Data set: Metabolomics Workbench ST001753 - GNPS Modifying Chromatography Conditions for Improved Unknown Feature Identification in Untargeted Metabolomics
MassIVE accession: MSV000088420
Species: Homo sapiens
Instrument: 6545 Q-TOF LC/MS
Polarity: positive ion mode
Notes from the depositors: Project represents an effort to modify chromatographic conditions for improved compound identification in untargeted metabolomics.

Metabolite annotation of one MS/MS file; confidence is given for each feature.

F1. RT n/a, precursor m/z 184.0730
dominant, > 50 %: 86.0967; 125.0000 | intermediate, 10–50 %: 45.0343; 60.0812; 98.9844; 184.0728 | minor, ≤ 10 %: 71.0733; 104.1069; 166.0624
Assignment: The ion is C5H15NO4P+. Confidence 1.00.

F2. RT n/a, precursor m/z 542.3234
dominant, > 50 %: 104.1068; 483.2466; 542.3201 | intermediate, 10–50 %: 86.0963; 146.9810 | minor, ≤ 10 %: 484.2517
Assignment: Ion C26H50NNaO7P+, likely [M+Na]+ of C26H50NO7P; structure open. Confidence 0.99.

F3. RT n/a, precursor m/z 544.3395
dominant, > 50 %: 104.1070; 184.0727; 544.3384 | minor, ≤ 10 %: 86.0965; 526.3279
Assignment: Lipid: LPC 20:4 (C28H50NO7P, [M+H]+). Double-bond position and branching are not determined.

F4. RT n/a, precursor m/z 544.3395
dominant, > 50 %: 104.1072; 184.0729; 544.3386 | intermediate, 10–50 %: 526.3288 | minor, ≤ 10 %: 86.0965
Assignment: LPC 20:4, C28H50NO7P, [M+H]+; lysophosphatidylcholine by its class-specific fragments.

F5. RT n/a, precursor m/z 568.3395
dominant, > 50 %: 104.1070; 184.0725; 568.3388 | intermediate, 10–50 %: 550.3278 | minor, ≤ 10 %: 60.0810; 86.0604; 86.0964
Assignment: [M+H]+ of LPC 22:6, C30H50NO7P (rule-based lipid annotation).

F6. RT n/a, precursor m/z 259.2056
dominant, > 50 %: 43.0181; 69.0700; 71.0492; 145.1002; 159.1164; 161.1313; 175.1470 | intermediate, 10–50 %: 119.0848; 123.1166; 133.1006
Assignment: The ion is C18H27O+. Likely class: Prenol lipids. Confidence 1.00.

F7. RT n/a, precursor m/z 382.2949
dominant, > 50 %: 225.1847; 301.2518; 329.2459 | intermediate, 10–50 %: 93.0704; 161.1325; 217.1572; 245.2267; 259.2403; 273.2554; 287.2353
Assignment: The ion is C22H40NO4+. Confidence 0.99.
Structure candidates for C22H36O4 [M+NH4]+, most likely first: Ciprostene (calcium salt), CCCCCC(O)C=CC1C(O)CC2(C)CC(=CCCCC(=O)O)CC12: 17%; CC(C)C1CCC2C3CCC4(O)CC(O)CCC4(C(=O)O)C3CCC12C: 3%; none of these: 80%

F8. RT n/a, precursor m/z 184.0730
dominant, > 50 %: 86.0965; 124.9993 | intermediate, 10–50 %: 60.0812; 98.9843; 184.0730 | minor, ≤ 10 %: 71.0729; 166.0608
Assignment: The ion is C5H15NO4P+. Confidence 1.00.
